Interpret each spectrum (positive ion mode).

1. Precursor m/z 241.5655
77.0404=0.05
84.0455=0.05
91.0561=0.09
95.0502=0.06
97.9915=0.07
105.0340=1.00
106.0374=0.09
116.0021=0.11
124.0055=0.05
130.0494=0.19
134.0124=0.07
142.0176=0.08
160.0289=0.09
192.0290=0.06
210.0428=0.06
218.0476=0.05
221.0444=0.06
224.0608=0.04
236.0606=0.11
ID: Unassigned. It comes off at 97 s.

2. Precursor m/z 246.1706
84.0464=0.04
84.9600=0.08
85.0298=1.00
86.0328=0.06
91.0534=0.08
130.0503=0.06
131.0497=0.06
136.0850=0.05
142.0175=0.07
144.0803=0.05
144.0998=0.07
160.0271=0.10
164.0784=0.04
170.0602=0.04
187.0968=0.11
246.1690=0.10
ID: Ion formula C12H24NO4+; adduct and structure open. Likely class: Fatty Acyls. It comes off at 98 s.
Peaks:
- 246.1690 C12H24NO4+ precursor
- 187.0968 C9H15O4+
- 144.0803 C10H10N+
- 131.0497 C9H7O+
- 130.0503 C5H8NO3+
- 91.0534 C7H7+
- 85.0298 C4H5O2+

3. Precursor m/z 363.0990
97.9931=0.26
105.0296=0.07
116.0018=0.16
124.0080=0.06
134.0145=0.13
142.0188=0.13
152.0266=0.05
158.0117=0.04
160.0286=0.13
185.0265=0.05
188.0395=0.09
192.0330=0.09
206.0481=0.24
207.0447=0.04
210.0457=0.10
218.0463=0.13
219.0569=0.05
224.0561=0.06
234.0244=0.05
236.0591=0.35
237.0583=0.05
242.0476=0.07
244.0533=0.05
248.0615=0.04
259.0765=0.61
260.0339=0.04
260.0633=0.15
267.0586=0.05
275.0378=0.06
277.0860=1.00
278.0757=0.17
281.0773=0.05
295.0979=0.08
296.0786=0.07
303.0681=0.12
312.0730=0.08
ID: Not annotated. It comes off at 98 s.

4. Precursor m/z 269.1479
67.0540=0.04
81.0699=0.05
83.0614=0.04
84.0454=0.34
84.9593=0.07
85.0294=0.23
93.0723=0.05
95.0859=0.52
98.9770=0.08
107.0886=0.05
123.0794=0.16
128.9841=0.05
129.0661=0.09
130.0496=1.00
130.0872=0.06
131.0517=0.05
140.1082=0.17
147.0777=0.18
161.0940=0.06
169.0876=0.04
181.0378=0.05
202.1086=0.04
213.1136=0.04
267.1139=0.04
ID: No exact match. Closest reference: a known compound, CCCC=CC(=O)NC(CCC(N)=O)C(=O)O ([M+H]+ 243.1339), shifted by +26.0157 (+C2H2). Formula C13H20N2O4, [M+H]+. The link is tentative. It comes off at 185 s.
Peaks:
- 147.0777 C5H11N2O3+
- 140.1082 C8H14NO+
- 130.0496 C5H8NO3+
- 129.0661 C5H9N2O2+
- 123.0794 C8H11O+
- 95.0859 C7H11+
- 85.0294 C4H5O2+
- 84.0454 C4H6NO+
- 83.0614 C4H7N2+

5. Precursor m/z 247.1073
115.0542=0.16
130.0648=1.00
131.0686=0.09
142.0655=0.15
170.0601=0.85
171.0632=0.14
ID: Ion formula C13H15N2O3+; adduct and structure open. It comes off at 196 s.
Peaks:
- 170.0601 C11H8NO+
- 142.0655 C10H8N+
- 130.0648 C9H8N+
- 115.0542 C9H7+

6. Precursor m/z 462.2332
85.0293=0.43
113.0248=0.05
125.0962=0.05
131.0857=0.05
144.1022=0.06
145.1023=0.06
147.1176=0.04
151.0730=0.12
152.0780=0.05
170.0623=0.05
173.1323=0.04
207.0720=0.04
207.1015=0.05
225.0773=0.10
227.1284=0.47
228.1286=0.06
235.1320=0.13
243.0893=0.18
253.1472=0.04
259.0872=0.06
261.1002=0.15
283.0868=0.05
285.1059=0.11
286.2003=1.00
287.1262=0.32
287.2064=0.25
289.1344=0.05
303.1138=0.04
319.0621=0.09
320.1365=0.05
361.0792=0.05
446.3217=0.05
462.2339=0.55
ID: Ion formula C21H36NO10+; adduct and structure open. It comes off at 197 s.
Peaks:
- 462.2339 C21H36NO10+ precursor
- 320.1365 C13H22NO8+
- 286.2003 C15H28NO4+
- 235.1320 C14H19O3+
- 227.1284 C12H19O4+
- 225.0773 C11H13O5+
- 207.1015 C12H15O3+
- 173.1323 C13H17+
- 147.1176 C11H15+
- 145.1023 C11H13+
- 144.1022 C7H14NO2+
- 131.0857 C10H11+
- 125.0962 C8H13O+
- 85.0293 C4H5O2+

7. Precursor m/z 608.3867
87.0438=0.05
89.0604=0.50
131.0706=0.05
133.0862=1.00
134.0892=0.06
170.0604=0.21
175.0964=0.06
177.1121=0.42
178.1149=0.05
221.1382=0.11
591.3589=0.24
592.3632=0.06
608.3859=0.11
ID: Ion formula C26H58NO14+; adduct and structure open. Likely class: Organooxygen compounds. It comes off at 200 s.
Peaks:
- 608.3859 C26H58NO14+ precursor
- 591.3589 C26H55O14+
- 221.1382 C10H21O5+
- 177.1121 C8H17O4+
- 175.0964 C8H15O4+
- 170.0604 C11H8NO+
- 133.0862 C6H13O3+
- 131.0706 C6H11O3+
- 89.0604 C4H9O2+
- 87.0438 C4H7O2+

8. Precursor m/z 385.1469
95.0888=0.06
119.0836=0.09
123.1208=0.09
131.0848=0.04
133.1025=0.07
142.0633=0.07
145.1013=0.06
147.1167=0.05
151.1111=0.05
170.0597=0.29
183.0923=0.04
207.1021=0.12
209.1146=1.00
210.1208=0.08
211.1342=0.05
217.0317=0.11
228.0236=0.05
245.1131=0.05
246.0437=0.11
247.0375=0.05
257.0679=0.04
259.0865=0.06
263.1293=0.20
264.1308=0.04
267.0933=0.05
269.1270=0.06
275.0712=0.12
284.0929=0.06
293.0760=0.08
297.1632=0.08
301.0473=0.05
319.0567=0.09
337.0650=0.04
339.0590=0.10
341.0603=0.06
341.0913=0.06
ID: C16H26NaO9+; most likely C16H26O9 as [M+Na]+. No structure assigned. It comes off at 200 s.
Peaks:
- 263.1293 C15H19O4+
- 245.1131 C13H18NaO3+
- 217.0317 C6H10NaO7+
- 211.1342 C12H19O3+
- 209.1146 C10H18NaO3+
- 207.1021 C12H15O3+
- 151.1111 C10H15O+
- 147.1167 C11H15+
- 145.1013 C11H13+
- 133.1025 C10H13+
- 131.0848 C10H11+

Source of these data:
Organism: Homo sapiens
Instrument: impact
Sample: material: Urine; clinical group: type 1 diabetes; method: C18 RP-UHPLC, positive mode, Bruker Maxis Impact
Project: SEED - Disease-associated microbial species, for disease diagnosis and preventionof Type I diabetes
